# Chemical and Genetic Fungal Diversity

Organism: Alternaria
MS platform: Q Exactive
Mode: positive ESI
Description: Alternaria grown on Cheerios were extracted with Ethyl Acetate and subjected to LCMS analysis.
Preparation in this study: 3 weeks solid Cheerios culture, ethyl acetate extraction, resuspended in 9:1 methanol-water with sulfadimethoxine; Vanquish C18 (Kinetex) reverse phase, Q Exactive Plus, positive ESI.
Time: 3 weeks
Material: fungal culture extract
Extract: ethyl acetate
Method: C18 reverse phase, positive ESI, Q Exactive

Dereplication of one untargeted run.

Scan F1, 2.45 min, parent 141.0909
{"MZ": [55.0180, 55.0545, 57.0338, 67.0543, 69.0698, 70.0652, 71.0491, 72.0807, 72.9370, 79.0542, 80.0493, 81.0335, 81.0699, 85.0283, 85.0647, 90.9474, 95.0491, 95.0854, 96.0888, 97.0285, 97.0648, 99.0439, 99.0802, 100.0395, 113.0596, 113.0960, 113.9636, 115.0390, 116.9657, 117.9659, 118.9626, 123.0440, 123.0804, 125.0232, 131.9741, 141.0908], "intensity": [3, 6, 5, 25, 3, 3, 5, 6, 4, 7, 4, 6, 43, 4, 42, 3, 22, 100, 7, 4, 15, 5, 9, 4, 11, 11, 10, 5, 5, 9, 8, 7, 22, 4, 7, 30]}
Ion C8H13O2+, likely [M+H]+ of C8H12O2; structure open.
Assigned peaks: 141.0908 = C8H13O2+ (precursor) | 123.0804 = C8H11O+ (H2O lost) | 113.0960 = C7H13O+ (CO lost) | 113.0596 = C6H9O2+ (C2H4 lost) | 99.0802 = C6H11O+ (C2H2O lost) | 99.0439 = C5H7O2+ (C3H6 lost) | 97.0648 = C6H9O+ (C2H4O lost) | 97.0285 = C5H5O2+ (C3H8 lost) | 95.0854 = C7H11+ (CH2O2 lost) | 95.0491 = C6H7O+ (C2H6O lost) | 85.0647 = C5H9O+ (C3H4O lost) | 85.0283 = C4H5O2+ (C4H8 lost) | 81.0699 = C6H9+ (C2H4O2 lost) | 81.0335 = C5H5O+ (C3H8O lost) | 79.0542 = C6H7+ (C2H6O2 lost) | 71.0491 = C4H7O+ (C4H6O lost) | 67.0543 = C5H7+ (C3H6O2 lost) | 57.0338 = C3H5O+ (C5H8O lost) | 55.0545 = C4H7+ (C4H6O2 lost)

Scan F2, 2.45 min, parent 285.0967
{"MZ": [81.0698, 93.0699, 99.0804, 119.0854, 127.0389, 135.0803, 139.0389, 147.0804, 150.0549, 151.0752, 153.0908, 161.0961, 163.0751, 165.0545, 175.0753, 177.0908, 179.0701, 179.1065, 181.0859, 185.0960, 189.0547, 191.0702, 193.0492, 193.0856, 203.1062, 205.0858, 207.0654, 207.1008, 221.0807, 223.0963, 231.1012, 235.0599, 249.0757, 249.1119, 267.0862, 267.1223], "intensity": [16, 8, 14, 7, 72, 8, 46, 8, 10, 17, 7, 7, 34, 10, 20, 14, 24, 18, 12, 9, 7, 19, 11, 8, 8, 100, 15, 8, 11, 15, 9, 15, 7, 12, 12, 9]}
Ion C13H17O7+, likely [M+H]+ of C13H16O7; structure open.
Assigned peaks: 267.0862 = C13H15O6+ (H2O lost) | 249.0757 = C13H13O5+ (2 H2O lost) | 235.0599 = C12H11O5+ (CH6O2 lost) | 223.0963 = C12H15O4+ (CH2O3 lost) | 221.0807 = C12H13O4+ (CH2O2 + H2O lost) | 207.1008 = C12H15O3+ (CH2O4 lost) | 207.0654 = C11H11O4+ (C2H6O3 lost) | 205.0858 = C12H13O3+ (CH4O4 lost) | 193.0856 = C11H13O3+ (C2H4O4 lost) | 193.0492 = C10H9O4+ (C3H8O3 lost) | 191.0702 = C11H11O3+ (C2H6O4 lost) | 189.0547 = C11H9O3+ (C2H8O4 lost) | 181.0859 = C10H13O3+ | 179.1065 = C11H15O2+ | 179.0701 = C10H11O3+ | 177.0908 = C11H13O2+ | 175.0753 = C11H11O2+ | 165.0545 = C9H9O3+ | 163.0751 = C10H11O2+ | 161.0961 = C11H13O+ | 153.0908 = C9H13O2+ | 151.0752 = C9H11O2+ | 147.0804 = C10H11O+ | 139.0389 = C7H7O3+ | 135.0803 = C9H11O+ | 127.0389 = C6H7O3+ | 119.0854 = C9H11+ | 99.0804 = C6H11O+ | 93.0699 = C7H9+ | 81.0698 = C6H9+

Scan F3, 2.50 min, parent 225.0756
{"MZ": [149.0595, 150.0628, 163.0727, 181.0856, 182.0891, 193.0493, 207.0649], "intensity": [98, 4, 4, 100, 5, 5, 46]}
Ion C11H13O5+, likely [M+H]+ of C11H12O5; structure open.
Assigned peaks: 207.0649 = C11H11O4+ (H2O lost) | 193.0493 = C10H9O4+ (CH4O lost) | 181.0856 = C10H13O3+ (CO2 lost) | 149.0595 = C9H9O2+ (C2H4O3 lost)

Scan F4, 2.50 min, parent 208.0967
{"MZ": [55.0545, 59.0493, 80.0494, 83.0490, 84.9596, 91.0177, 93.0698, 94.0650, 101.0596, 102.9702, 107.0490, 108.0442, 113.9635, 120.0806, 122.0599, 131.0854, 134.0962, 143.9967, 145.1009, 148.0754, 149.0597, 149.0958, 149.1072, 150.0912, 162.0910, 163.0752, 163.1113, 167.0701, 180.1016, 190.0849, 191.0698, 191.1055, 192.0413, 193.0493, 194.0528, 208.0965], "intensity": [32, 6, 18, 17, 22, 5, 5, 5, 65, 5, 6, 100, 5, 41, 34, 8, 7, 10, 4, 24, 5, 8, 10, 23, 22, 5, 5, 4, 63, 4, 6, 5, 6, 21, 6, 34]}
Composition C11H14NO3+; not identified further.
Possible structures (probability): 5-[2-formyl-5-(hydroxymethyl)pyrrol-1-yl]pentanoic acid, O=Cc1ccc(CO)n1CCCCC(=O)O as [M+H-H2O]+ (in silico): 6% | CC(C)C1C(=O)OCc2ccc(C=O)n21 as [M+H]+: 6% | CC(CC(=O)O)Cn1c(C=O)ccc1CO as [M+H-H2O]+ (in silico): 3% | something else: 85%
Assigned peaks: 208.0965 = C11H14NO3+ (precursor) | 191.0698 = C11H11O3+ (NH3 lost) | 180.1016 = C10H14NO2+ (CO lost) | 167.0701 = C9H11O3+ (C2H3N lost) | 163.0752 = C10H11O2+ (CH3NO lost) | 162.0910 = C10H12NO+ (CH2O2 lost) | 150.0912 = C9H12NO+ (C2H2O2 lost) | 149.0958 = C10H13O+ (CHNO2 lost) | 149.0597 = C9H9O2+ (C2H5NO lost) | 148.0754 = C9H10NO+ (C2H4O2 lost) | 134.0962 = C9H12N+ (C2H2O3 lost) | 131.0854 = C10H11+ (CH3NO3 lost) | 122.0599 = C7H8NO+ (C4H6O2 lost) | 120.0806 = C8H10N+ (C3H4O3 lost) | 108.0442 = C6H6NO+ | 107.0490 = C7H7O+ | 101.0596 = C5H9O2+ | 94.0650 = C6H8N+ | 93.0698 = C7H9+ | 83.0490 = C5H7O+ | 80.0494 = C5H6N+ | 59.0493 = C3H7O+ | 55.0545 = C4H7+

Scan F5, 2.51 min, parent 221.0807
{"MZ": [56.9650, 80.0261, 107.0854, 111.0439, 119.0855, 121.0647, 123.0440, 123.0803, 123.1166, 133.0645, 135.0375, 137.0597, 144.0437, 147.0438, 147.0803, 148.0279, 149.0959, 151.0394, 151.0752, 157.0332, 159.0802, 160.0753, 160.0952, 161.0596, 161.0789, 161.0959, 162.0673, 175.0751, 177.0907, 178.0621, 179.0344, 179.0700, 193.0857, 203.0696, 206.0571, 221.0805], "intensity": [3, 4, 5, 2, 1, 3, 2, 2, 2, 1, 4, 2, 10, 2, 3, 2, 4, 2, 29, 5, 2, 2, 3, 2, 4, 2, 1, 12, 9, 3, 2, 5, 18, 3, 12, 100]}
Composition C12H13O4+; not identified further.
Assigned peaks: 221.0805 = C12H13O4+ (precursor) | 206.0571 = C11H10O4+• | 203.0696 = C12H11O3+ (H2O lost) | 193.0857 = C11H13O3+ (CO lost) | 179.0700 = C10H11O3+ (C2H2O lost) | 179.0344 = C9H7O4+ (C3H6 lost) | 178.0621 = C10H10O3+• | 177.0907 = C11H13O2+ (CO2 lost) | 175.0751 = C11H11O2+ (CH2O2 lost) | 161.0596 = C10H9O2+ (C2H4O2 lost) | 159.0802 = C11H11O+ (CH2O3 lost) | 151.0752 = C9H11O2+ (C3H2O2 lost) | 151.0394 = C8H7O3+ (C4H6O lost) | 149.0959 = C10H13O+ (C2O3 lost) | 147.0803 = C10H11O+ (C2H2O3 lost) | 147.0438 = C9H7O2+ (C3H6O2 lost) | 137.0597 = C8H9O2+ (C4H4O2 lost) | 133.0645 = C9H9O+ (C3H4O3 lost) | 123.0803 = C8H11O+ (C4H2O3 lost) | 123.0440 = C7H7O2+ (C5H6O2 lost) | 121.0647 = C8H9O+ | 119.0855 = C9H11+ | 111.0439 = C6H7O2+ | 107.0854 = C8H11+ | 80.0261 = C5H4O+•

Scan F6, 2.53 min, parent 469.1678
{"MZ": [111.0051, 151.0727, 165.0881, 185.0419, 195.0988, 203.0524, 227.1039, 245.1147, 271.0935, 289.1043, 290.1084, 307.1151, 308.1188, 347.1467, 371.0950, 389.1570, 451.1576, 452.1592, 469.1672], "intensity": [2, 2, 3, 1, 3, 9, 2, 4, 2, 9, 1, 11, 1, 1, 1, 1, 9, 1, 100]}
Ion C20H30NaO11+, likely [M+Na]+ of C20H30O11; structure open.
Assigned peaks: 469.1672 = C20H30NaO11+ (precursor) | 451.1576 = C20H28NaO10+ (H2O lost) | 389.1570 = C19H26NaO7+ (CH4O4 lost) | 371.0950 = C14H20NaO10+ (C6H10O lost) | 347.1467 = C17H24NaO6+ | 307.1151 = C14H20NaO6+ | 289.1043 = C14H18NaO5+ | 271.0935 = C14H16NaO4+ | 245.1147 = C13H18NaO3+ | 227.1039 = C13H16NaO2+ | 203.0524 = C6H12NaO6+ | 195.0988 = C9H16NaO3+ | 185.0419 = C6H10NaO5+ | 165.0881 = C8H14NaO2+ | 151.0727 = C7H12NaO2+ | 111.0051 = C3H4NaO3+

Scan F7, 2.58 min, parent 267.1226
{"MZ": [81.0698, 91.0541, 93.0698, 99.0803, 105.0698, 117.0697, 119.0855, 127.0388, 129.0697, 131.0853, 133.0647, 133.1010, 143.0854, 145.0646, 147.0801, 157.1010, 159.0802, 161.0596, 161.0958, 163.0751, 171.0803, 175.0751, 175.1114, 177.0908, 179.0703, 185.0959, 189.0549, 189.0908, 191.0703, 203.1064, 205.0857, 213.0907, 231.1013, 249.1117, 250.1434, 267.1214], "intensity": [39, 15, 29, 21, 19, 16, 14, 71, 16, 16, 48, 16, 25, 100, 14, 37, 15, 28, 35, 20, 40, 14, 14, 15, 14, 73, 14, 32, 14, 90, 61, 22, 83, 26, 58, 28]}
Level 3: related to the [M+H]+ ion of Artemisitene, C=C1C(=O)OC2OC3(C)CCC4C(C)CCC1C24OO3, with -CH2 (-14.0157 Da). That gives C14H18O5 ([M+H]+). The formula is firmer than the structure.
Assigned peaks: 267.1214 = C14H19O5+ (precursor) | 249.1117 = C14H17O4+ (H2O lost) | 231.1013 = C14H15O3+ (2 H2O lost) | 213.0907 = C14H13O2+ (3 H2O lost) | 205.0857 = C12H13O3+ (C2H6O2 lost) | 203.1064 = C13H15O2+ (CH2O2 + H2O lost) | 191.0703 = C11H11O3+ (C3H8O2 lost) | 189.0908 = C12H13O2+ (C2H6O3 lost) | 185.0959 = C13H13O+ (CH6O4 lost) | 177.0908 = C11H13O2+ (C3H6O3 lost) | 175.1114 = C12H15O+ (C2H4O4 lost) | 175.0751 = C11H11O2+ (C3H8O3 lost) | 171.0803 = C12H11O+ (C2H8O4 lost) | 163.0751 = C10H11O2+ | 161.0958 = C11H13O+ | 161.0596 = C10H9O2+ | 159.0802 = C11H11O+ | 157.1010 = C12H13+ | 147.0801 = C10H11O+ | 145.0646 = C10H9O+ | 143.0854 = C11H11+ | 133.1010 = C10H13+ | 133.0647 = C9H9O+ | 131.0853 = C10H11+ | 129.0697 = C10H9+ | 119.0855 = C9H11+ | 117.0697 = C9H9+ | 105.0698 = C8H9+ | 93.0698 = C7H9+ | 91.0541 = C7H7+ | 81.0698 = C6H9+

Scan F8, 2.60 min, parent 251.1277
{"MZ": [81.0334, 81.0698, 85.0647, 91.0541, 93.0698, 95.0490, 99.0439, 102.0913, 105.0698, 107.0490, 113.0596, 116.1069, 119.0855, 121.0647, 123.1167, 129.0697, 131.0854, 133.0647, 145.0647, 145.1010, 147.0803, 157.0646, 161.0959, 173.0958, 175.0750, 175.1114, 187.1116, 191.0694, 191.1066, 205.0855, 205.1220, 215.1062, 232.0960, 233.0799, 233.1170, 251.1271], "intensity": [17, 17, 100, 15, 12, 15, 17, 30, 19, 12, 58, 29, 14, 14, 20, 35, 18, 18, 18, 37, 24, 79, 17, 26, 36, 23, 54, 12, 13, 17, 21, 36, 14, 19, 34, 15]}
Composition C14H19O4+; not identified further.
Assigned peaks: 251.1271 = C14H19O4+ (precursor) | 233.1170 = C14H17O3+ (H2O lost) | 215.1062 = C14H15O2+ (2 H2O lost) | 205.1220 = C13H17O2+ (CH2O2 lost) | 205.0855 = C12H13O3+ (C2H6O lost) | 191.1066 = C12H15O2+ (C2H4O2 lost) | 191.0694 = C11H11O3+ (C3H8O lost) | 187.1116 = C13H15O+ (CH2O2 + H2O lost) | 175.1114 = C12H15O+ (C2H4O3 lost) | 175.0750 = C11H11O2+ (C3H8O2 lost) | 173.0958 = C12H13O+ (C2H6O3 lost) | 161.0959 = C11H13O+ (C3H6O3 lost) | 157.0646 = C11H9O+ (C3H10O3 lost) | 147.0803 = C10H11O+ | 145.1010 = C11H13+ | 145.0647 = C10H9O+ | 133.0647 = C9H9O+ | 131.0854 = C10H11+ | 129.0697 = C10H9+ | 123.1167 = C9H15+ | 121.0647 = C8H9O+ | 119.0855 = C9H11+ | 113.0596 = C6H9O2+ | 107.0490 = C7H7O+ | 105.0698 = C8H9+ | 99.0439 = C5H7O2+ | 95.0490 = C6H7O+ | 93.0698 = C7H9+ | 91.0541 = C7H7+ | 85.0647 = C5H9O+ | 81.0698 = C6H9+ | 81.0334 = C5H5O+

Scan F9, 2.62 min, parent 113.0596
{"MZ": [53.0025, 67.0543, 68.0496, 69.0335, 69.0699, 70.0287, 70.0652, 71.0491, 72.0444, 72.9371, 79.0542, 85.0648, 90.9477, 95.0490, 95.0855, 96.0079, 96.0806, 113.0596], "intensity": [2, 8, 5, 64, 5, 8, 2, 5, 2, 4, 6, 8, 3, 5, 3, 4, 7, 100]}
Composition C6H9O2+; not identified further.
Possible structures for C6H10O3 [M+H-H2O]+ (probability): (Hydroxyethyl)methacrylate, C=C(C)C(=O)OCCO: 14% | something else: 86%
Assigned peaks: 113.0596 = C6H9O2+ (precursor) | 95.0490 = C6H7O+ (H2O lost) | 85.0648 = C5H9O+ (CO lost) | 71.0491 = C4H7O+ (C2H2O lost) | 69.0699 = C5H9+ (CO2 lost) | 69.0335 = C4H5O+ (C2H4O lost) | 67.0543 = C5H7+ (CH2O2 lost)

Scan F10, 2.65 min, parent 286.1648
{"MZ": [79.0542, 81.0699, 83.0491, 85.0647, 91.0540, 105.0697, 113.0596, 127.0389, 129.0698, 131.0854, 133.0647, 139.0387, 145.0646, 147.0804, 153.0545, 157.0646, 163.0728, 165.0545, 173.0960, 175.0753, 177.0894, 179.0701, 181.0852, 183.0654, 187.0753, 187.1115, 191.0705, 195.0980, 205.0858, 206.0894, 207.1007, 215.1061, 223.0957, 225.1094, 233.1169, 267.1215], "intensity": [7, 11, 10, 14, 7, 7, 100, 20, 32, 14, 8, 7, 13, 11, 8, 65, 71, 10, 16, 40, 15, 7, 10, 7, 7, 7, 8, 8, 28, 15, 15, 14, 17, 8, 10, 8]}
Ion C14H24NO5+, likely [M+NH4]+ of C14H20O5; structure open.
Assigned peaks: 233.1169 = C14H17O3+ (2 H2O + NH3 lost) | 223.0957 = C12H15O4+ (C2H9NO lost) | 215.1061 = C14H15O2+ (H9NO3 lost) | 207.1007 = C12H15O3+ (C2H9NO2 lost) | 205.0858 = C12H13O3+ (C2H11NO2 lost) | 191.0705 = C11H11O3+ (C3H13NO2 lost) | 187.1115 = C13H15O+ (CH9NO4 lost) | 187.0753 = C12H11O2+ (C2H13NO3 lost) | 183.0654 = C9H11O4+ | 181.0852 = C10H13O3+ | 175.0753 = C11H11O2+ | 173.0960 = C12H13O+ | 157.0646 = C11H9O+ | 153.0545 = C8H9O3+ | 147.0804 = C10H11O+ | 145.0646 = C10H9O+ | 139.0387 = C7H7O3+ | 133.0647 = C9H9O+ | 131.0854 = C10H11+ | 129.0698 = C10H9+ | 127.0389 = C6H7O3+ | 113.0596 = C6H9O2+ | 105.0697 = C8H9+ | 91.0540 = C7H7+ | 85.0647 = C5H9O+ | 83.0491 = C5H7O+ | 81.0699 = C6H9+ | 79.0542 = C6H7+

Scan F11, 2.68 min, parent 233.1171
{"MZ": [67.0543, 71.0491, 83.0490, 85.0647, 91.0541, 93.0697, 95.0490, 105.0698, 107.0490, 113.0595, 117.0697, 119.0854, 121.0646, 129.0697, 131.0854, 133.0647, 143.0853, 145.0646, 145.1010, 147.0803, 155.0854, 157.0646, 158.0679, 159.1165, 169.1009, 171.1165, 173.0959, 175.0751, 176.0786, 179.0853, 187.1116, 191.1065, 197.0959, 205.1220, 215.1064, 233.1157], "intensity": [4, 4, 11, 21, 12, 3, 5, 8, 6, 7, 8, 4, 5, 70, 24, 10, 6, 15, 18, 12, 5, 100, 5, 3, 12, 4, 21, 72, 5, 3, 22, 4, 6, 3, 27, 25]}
Level 3: related to the [M+H-2H2O]+ ion of Dihydroartemisinin, CC1CCC2C(C)C(O)OC3OC4(C)CCC1C32OO4, with -CH4 (-16.0313 Da). That gives C14H17O3+. The formula is firmer than the structure.
Assigned peaks: 233.1157 = C14H17O3+ (precursor) | 215.1064 = C14H15O2+ (H2O lost) | 205.1220 = C13H17O2+ (CO lost) | 197.0959 = C14H13O+ (2 H2O lost) | 191.1065 = C12H15O2+ (C2H2O lost) | 187.1116 = C13H15O+ (CH2O2 lost) | 175.0751 = C11H11O2+ (C3H6O lost) | 173.0959 = C12H13O+ (C2H4O2 lost) | 171.1165 = C13H15+ (CH2O3 lost) | 169.1009 = C13H13+ (CH2O2 + H2O lost) | 159.1165 = C12H15+ (C2H2O3 lost) | 157.0646 = C11H9O+ (C3H8O2 lost) | 155.0854 = C12H11+ (C2H6O3 lost) | 147.0803 = C10H11O+ (C4H6O2 lost) | 145.1010 = C11H13+ (C3H4O3 lost) | 145.0646 = C10H9O+ (C4H8O2 lost) | 143.0853 = C11H11+ (C3H6O3 lost) | 133.0647 = C9H9O+ | 131.0854 = C10H11+ | 129.0697 = C10H9+ | 121.0646 = C8H9O+ | 119.0854 = C9H11+ | 117.0697 = C9H9+ | 107.0490 = C7H7O+ | 105.0698 = C8H9+ | 95.0490 = C6H7O+ | 93.0697 = C7H9+ | 91.0541 = C7H7+ | 83.0490 = C5H7O+ | 71.0491 = C4H7O+ | 67.0543 = C5H7+

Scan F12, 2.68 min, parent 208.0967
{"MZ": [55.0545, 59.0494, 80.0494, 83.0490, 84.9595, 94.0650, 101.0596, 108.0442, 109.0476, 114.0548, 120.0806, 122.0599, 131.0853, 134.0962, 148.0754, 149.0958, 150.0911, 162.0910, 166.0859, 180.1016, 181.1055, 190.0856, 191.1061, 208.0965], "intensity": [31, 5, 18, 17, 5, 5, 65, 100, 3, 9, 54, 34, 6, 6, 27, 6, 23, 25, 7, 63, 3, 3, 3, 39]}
Composition C11H14NO3+; not identified further.
Assigned peaks: 208.0965 = C11H14NO3+ (precursor) | 180.1016 = C10H14NO2+ (CO lost) | 166.0859 = C9H12NO2+ (C2H2O lost) | 162.0910 = C10H12NO+ (CH2O2 lost) | 150.0911 = C9H12NO+ (C2H2O2 lost) | 149.0958 = C10H13O+ (CHNO2 lost) | 148.0754 = C9H10NO+ (C2H4O2 lost) | 134.0962 = C9H12N+ (C2H2O3 lost) | 131.0853 = C10H11+ (CH3NO3 lost) | 122.0599 = C7H8NO+ (C4H6O2 lost) | 120.0806 = C8H10N+ (C3H4O3 lost) | 114.0548 = C5H8NO2+ (C6H6O lost) | 108.0442 = C6H6NO+ | 101.0596 = C5H9O2+ | 94.0650 = C6H8N+ | 83.0490 = C5H7O+ | 80.0494 = C5H6N+ | 59.0494 = C3H7O+ | 55.0545 = C4H7+

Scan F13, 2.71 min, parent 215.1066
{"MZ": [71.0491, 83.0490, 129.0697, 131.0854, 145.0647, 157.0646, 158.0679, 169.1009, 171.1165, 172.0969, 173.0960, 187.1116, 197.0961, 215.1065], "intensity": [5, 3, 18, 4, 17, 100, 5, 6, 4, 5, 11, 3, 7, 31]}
Composition C14H15O2+; not identified further.
Assigned peaks: 215.1065 = C14H15O2+ (precursor) | 197.0961 = C14H13O+ (H2O lost) | 173.0960 = C12H13O+ (C2H2O lost) | 169.1009 = C13H13+ (CH2O2 lost) | 157.0646 = C11H9O+ (C3H6O lost) | 145.0647 = C10H9O+ (C4H6O lost) | 131.0854 = C10H11+ (C4H4O2 lost) | 129.0697 = C10H9+ (C4H6O2 lost) | 71.0491 = C4H7O+

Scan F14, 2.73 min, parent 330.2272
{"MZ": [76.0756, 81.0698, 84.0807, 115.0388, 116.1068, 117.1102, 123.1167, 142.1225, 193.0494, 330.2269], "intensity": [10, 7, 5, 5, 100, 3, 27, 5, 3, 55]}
Ion C17H32NO5+, likely [M+H]+ of C17H31NO5; structure open.
Possible structures for C17H31NO5 [M+H]+ (probability): COCCN1C(C)(C)CC(OC(=O)CCCC(=O)O)CC1(C)C (in silico): 9% | COCCN1C(C)(C)CC(OC(=O)CCC(=O)OC)CC1(C)C (in silico): 6% | something else: 85%
Assigned peaks: 330.2269 = C17H32NO5+ (precursor) | 142.1225 = C8H16NO+ | 123.1167 = C9H15+ | 116.1068 = C6H14NO+ | 115.0388 = C5H7O3+ | 84.0807 = C5H10N+ | 81.0698 = C6H9+ | 76.0756 = C3H10NO+

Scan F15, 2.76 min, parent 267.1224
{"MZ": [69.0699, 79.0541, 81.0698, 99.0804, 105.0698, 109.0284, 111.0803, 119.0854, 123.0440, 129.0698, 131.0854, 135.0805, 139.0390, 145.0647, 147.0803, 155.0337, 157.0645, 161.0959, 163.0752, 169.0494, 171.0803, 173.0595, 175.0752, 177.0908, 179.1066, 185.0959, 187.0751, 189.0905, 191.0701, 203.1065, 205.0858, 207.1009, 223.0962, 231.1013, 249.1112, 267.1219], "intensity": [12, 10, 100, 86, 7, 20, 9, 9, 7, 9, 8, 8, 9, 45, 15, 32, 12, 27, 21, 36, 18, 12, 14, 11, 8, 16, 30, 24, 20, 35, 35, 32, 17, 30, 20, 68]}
Composition C14H19O5+; not identified further.
Assigned peaks: 267.1219 = C14H19O5+ (precursor) | 249.1112 = C14H17O4+ (H2O lost) | 231.1013 = C14H15O3+ (2 H2O lost) | 223.0962 = C12H15O4+ (C2H4O lost) | 207.1009 = C12H15O3+ (C2H4O2 lost) | 205.0858 = C12H13O3+ (C2H6O2 lost) | 203.1065 = C13H15O2+ (CH2O2 + H2O lost) | 191.0701 = C11H11O3+ (C3H8O2 lost) | 189.0905 = C12H13O2+ (C2H6O3 lost) | 187.0751 = C12H11O2+ (C2H8O3 lost) | 185.0959 = C13H13O+ (CH6O4 lost) | 179.1066 = C11H15O2+ (C3H4O3 lost) | 177.0908 = C11H13O2+ (C3H6O3 lost) | 175.0752 = C11H11O2+ (C3H8O3 lost) | 173.0595 = C11H9O2+ (C3H10O3 lost) | 171.0803 = C12H11O+ (C2H8O4 lost) | 169.0494 = C8H9O4+ (C6H10O lost) | 163.0752 = C10H11O2+ | 161.0959 = C11H13O+ | 157.0645 = C11H9O+ | 155.0337 = C7H7O4+ | 147.0803 = C10H11O+ | 145.0647 = C10H9O+ | 139.0390 = C7H7O3+ | 135.0805 = C9H11O+ | 131.0854 = C10H11+ | 129.0698 = C10H9+ | 123.0440 = C7H7O2+ | 119.0854 = C9H11+ | 111.0803 = C7H11O+ | 109.0284 = C6H5O2+ | 105.0698 = C8H9+ | 99.0804 = C6H11O+ | 81.0698 = C6H9+ | 79.0541 = C6H7+ | 69.0699 = C5H9+

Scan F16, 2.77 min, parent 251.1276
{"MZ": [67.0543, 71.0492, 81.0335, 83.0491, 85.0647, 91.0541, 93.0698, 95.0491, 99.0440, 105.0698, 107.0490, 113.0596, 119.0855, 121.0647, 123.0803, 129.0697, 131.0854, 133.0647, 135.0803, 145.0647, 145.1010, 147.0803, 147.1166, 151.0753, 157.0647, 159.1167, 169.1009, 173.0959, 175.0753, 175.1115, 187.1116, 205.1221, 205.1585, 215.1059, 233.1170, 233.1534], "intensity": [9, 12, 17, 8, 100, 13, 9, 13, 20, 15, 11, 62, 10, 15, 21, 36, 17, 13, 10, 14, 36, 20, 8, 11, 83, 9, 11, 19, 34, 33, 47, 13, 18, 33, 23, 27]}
Composition C14H19O4+; not identified further.
Assigned peaks: 233.1170 = C14H17O3+ (H2O lost) | 215.1059 = C14H15O2+ (2 H2O lost) | 205.1221 = C13H17O2+ (CH2O2 lost) | 187.1116 = C13H15O+ (CH2O2 + H2O lost) | 175.1115 = C12H15O+ (C2H4O3 lost) | 175.0753 = C11H11O2+ (C3H8O2 lost) | 173.0959 = C12H13O+ (C2H6O3 lost) | 169.1009 = C13H13+ (CH6O4 lost) | 159.1167 = C12H15+ (C2H4O4 lost) | 157.0647 = C11H9O+ (C3H10O3 lost) | 151.0753 = C9H11O2+ | 147.1166 = C11H15+ | 147.0803 = C10H11O+ | 145.1010 = C11H13+ | 145.0647 = C10H9O+ | 135.0803 = C9H11O+ | 133.0647 = C9H9O+ | 131.0854 = C10H11+ | 129.0697 = C10H9+ | 123.0803 = C8H11O+ | 121.0647 = C8H9O+ | 119.0855 = C9H11+ | 113.0596 = C6H9O2+ | 107.0490 = C7H7O+ | 105.0698 = C8H9+ | 99.0440 = C5H7O2+ | 95.0491 = C6H7O+ | 93.0698 = C7H9+ | 91.0541 = C7H7+ | 85.0647 = C5H9O+ | 83.0491 = C5H7O+ | 81.0335 = C5H5O+ | 71.0492 = C4H7O+ | 67.0543 = C5H7+

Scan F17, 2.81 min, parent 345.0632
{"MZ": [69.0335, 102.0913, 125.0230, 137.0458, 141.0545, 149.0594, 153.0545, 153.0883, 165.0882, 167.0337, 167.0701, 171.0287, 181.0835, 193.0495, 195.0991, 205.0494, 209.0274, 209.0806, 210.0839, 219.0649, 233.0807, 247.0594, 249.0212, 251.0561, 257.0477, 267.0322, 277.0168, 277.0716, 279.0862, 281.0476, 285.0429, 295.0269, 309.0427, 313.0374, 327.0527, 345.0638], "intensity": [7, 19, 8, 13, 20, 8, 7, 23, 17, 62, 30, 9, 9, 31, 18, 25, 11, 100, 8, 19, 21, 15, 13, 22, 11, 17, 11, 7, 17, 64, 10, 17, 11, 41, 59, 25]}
Ion C14H17O8S+, likely [M+H]+ of C14H16O8S; structure open.
Assigned peaks: 345.0638 = C14H17O8S+ (precursor) | 327.0527 = C14H15O7S+ (H2O lost) | 313.0374 = C13H13O7S+ (CH4O lost) | 309.0427 = C14H13O6S+ (2 H2O lost) | 295.0269 = C13H11O6S+ (CH6O2 lost) | 285.0429 = C12H13O6S+ (C2H4O2 lost) | 281.0476 = C13H13O5S+ (CH2O2 + H2O lost) | 279.0862 = C14H15O6+ (H2O2S lost) | 277.0168 = C13H9O5S+ (CH8O3 lost) | 267.0322 = C12H11O5S+ (C2H6O3 lost) | 257.0477 = C11H13O5S+ (C3H4O3 lost) | 249.0212 = C12H9O4S+ (C2H8O4 lost) | 247.0594 = C13H11O5+ (CH6O3S lost) | 233.0807 = C13H13O4+ | 219.0649 = C12H11O4+ | 209.0806 = C11H13O4+ | 209.0274 = C10H9O3S+ | 205.0494 = C11H9O4+ | 193.0495 = C10H9O4+ | 171.0287 = C7H7O5+ | 167.0701 = C9H11O3+ | 167.0337 = C8H7O4+ | 153.0545 = C8H9O3+ | 149.0594 = C9H9O2+ | 141.0545 = C7H9O3+ | 125.0230 = C6H5O3+ | 69.0335 = C4H5O+

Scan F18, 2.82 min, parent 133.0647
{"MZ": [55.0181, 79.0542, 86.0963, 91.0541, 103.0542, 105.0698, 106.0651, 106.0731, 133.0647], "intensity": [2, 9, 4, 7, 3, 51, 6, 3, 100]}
Composition C9H9O+; not identified further.
Assigned peaks: 133.0647 = C9H9O+ (precursor) | 105.0698 = C8H9+ (CO lost) | 103.0542 = C8H7+ (CH2O lost) | 91.0541 = C7H7+ (C2H2O lost) | 79.0542 = C6H7+ (C3H2O lost)
